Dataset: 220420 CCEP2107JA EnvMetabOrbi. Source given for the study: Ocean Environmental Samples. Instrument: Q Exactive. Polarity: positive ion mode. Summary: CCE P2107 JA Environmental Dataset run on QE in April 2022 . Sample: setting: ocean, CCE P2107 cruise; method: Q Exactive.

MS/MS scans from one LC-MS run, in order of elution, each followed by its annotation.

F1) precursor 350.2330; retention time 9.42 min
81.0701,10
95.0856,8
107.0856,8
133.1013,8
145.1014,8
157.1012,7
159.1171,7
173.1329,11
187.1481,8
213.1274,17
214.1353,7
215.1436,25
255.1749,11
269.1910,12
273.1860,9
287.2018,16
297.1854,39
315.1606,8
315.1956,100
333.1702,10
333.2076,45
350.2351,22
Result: C20H32NO4+; most likely C20H28O4 as [M+NH4]+. No structure assigned. (p = 0.99)

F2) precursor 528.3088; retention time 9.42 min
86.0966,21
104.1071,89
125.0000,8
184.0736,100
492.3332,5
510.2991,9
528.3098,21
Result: Fragments are those of a lysophosphatidylcholine. Mass fits LPC 19:5, C27H46NO7P, as [M+H]+. Double-bond position and branching are not determined.

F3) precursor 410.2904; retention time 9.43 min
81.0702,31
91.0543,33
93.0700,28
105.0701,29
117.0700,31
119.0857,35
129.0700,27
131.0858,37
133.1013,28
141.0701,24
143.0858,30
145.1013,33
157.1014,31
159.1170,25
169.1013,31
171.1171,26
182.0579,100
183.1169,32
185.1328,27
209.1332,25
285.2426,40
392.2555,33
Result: C23H40NO5+; most likely C23H36O5 as [M+NH4]+. No structure assigned. (p = 0.92)

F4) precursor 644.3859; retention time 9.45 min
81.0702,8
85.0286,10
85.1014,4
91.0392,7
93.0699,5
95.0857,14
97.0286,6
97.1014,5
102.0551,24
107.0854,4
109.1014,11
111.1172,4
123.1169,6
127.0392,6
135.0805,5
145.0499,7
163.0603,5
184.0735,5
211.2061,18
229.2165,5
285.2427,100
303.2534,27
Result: Ion formula C29H58NO14+; adduct and structure open. Class: Glycerolipids. (p = 0.99)

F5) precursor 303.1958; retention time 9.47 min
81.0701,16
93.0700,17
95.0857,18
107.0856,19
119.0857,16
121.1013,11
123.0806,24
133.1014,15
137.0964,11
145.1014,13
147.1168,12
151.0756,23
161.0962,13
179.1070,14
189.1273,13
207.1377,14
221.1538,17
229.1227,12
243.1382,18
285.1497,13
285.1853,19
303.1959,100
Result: Ion formula C19H27O3+; adduct and structure open. (p = 1.00)

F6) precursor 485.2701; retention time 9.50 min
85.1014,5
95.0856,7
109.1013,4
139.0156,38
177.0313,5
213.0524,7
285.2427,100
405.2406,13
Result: Unassigned.

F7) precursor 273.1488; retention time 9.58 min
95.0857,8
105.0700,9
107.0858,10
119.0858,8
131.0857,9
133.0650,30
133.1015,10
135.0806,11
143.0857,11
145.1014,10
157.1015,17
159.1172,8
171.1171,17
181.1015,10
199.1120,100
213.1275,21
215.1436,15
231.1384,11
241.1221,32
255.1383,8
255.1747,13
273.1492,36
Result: Ion formula C17H21O3+; adduct and structure open. (p = 0.99)

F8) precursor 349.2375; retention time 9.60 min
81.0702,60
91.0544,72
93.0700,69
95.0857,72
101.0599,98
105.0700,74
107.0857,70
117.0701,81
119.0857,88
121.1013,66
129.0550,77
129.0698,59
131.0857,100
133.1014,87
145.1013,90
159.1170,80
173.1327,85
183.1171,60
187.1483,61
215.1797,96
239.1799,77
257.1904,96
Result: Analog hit: a known compound | CC1=CC(=O)C(=O)C(C)CC(CO)C(C)CC2C=C(C)C2CC1 | [M+H]+ | delta +30.0106 | +CH2O. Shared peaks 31, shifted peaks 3. Ion C21H33O4+, neutral C21H32O4. The formula is firmer than the structure.

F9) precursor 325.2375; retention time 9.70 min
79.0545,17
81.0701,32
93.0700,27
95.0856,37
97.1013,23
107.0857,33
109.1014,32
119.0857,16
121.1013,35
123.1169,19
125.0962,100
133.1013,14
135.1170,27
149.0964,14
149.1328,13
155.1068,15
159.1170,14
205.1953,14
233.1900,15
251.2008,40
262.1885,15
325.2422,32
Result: Ion formula C19H33O4+; adduct and structure open. (p = 0.99)

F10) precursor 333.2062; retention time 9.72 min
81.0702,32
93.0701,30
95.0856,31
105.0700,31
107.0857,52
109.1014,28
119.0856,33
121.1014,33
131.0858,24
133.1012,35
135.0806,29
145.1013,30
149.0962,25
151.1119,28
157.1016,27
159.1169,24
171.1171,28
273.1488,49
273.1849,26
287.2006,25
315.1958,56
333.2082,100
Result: Ion formula C20H29O4+; adduct and structure open. (p = 1.00)

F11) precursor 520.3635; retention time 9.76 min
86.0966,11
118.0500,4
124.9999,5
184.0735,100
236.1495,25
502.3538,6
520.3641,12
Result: [M+H]+ of LDGTS 20:5, C30H49NO6 (rule-based lipid annotation).

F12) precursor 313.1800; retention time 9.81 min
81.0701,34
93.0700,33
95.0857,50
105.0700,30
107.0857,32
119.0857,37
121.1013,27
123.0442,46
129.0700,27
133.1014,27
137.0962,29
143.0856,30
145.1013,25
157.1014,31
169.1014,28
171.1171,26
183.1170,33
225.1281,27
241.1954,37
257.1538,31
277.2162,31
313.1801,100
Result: Ion formula C20H25O3+; adduct and structure open. (p = 1.00)

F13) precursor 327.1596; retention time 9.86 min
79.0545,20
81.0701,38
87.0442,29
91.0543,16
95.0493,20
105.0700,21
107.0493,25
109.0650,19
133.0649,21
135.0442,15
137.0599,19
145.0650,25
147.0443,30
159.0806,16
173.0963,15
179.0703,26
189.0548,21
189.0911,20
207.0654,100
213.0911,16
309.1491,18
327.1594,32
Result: Ion formula C20H23O4+; adduct and structure open. (p = 1.00)

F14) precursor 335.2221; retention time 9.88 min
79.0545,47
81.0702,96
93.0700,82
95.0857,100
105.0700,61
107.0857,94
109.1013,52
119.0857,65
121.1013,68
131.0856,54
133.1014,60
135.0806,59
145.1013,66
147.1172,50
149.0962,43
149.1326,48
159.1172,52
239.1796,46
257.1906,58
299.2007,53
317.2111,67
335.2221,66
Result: C20H31O4+; most likely C20H30O4 as [M+H]+. No structure assigned. (p = 0.83)

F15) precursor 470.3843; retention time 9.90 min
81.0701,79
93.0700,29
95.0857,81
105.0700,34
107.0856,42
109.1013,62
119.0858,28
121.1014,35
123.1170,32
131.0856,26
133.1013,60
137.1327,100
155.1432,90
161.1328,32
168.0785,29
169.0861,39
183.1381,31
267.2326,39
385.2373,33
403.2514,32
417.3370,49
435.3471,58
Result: C27H52NO5+; most likely C27H48O5 as [M+NH4]+. No structure assigned. (p = 0.95)

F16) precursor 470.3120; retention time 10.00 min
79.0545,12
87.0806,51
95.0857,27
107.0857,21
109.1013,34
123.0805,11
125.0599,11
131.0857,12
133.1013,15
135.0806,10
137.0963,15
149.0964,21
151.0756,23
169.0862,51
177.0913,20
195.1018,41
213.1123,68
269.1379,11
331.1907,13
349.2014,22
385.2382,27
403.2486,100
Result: C25H44NO7+; most likely C25H40O7 as [M+NH4]+. No structure assigned. (p = 0.90)

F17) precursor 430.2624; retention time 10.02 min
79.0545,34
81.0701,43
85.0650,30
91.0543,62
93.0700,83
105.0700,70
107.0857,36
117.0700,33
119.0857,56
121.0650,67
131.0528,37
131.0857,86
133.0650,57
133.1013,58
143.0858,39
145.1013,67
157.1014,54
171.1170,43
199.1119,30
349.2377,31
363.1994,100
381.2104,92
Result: Best ion formula, uncertain: C22H40NO5S+. (p = 0.82)

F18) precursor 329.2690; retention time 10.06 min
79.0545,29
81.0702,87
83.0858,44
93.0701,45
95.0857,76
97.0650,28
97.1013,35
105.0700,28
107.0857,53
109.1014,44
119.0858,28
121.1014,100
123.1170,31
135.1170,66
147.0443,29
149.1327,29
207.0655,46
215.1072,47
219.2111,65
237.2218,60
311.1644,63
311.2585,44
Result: Ion formula C19H37O4+; adduct and structure open. Class: Glycerolipids. (p = 1.00)

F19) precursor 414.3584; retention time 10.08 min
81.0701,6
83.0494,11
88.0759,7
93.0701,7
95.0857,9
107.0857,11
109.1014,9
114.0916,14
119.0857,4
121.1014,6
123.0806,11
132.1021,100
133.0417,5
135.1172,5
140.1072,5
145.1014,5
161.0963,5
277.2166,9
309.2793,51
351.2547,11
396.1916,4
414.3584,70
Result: Ion formula C24H48NO4+; adduct and structure open. Class: Fatty Acyls. (p = 1.00)

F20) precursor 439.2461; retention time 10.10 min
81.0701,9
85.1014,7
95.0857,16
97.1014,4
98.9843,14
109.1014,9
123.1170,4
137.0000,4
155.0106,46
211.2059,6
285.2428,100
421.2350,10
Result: Ion formula C20H40O8P+; adduct and structure open. Class: Glycerophospholipids. (p = 0.97)

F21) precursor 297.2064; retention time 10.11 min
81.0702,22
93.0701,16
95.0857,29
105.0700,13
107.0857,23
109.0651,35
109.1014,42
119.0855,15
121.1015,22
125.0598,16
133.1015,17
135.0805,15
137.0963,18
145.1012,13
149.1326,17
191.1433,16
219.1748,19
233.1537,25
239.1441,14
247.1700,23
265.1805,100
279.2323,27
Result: Ion formula C17H29O4+; adduct and structure open. (p = 0.99)

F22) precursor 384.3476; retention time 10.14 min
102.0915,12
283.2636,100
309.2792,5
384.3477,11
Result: Best ion formula, uncertain: C23H46NO3+. (p = 0.85).
Ranked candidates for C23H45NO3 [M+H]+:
2-[2-hydroxyethyl(methyl)amino]ethyl (Z)-octadec-9-enoate, CCCCCCCCC=CCCCCCCCC(=O)OCCN(C)CCO (10%)
Serinolamide A, CCCCCCCCCCCCCC=CCCC(=O)N(C)C(CO)COC (3%)
other (87%)

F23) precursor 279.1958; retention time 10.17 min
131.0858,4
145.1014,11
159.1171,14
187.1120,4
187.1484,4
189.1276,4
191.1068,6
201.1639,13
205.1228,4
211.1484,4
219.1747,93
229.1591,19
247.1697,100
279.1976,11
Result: Level 3: related to the [M+H]+ ion of Methyl jasmonate, CCC=CCC1C(=O)CCC1CC(=O)OC, with +C4H6 (+54.0470 Da). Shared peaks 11, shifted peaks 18. Ion C17H27O3+, neutral C17H26O3. The formula is firmer than the structure.

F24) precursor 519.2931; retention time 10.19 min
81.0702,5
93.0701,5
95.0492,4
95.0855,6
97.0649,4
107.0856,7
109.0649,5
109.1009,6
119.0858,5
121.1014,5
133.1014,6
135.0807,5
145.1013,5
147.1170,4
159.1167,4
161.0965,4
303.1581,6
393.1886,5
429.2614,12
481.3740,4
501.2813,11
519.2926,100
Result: C27H44NaO8+; most likely C27H44O8 as [M+Na]+. No structure assigned. (p = 0.92)

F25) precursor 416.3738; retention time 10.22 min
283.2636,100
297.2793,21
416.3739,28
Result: Best ion formula, uncertain: C24H50NO4+. (p = 0.71)
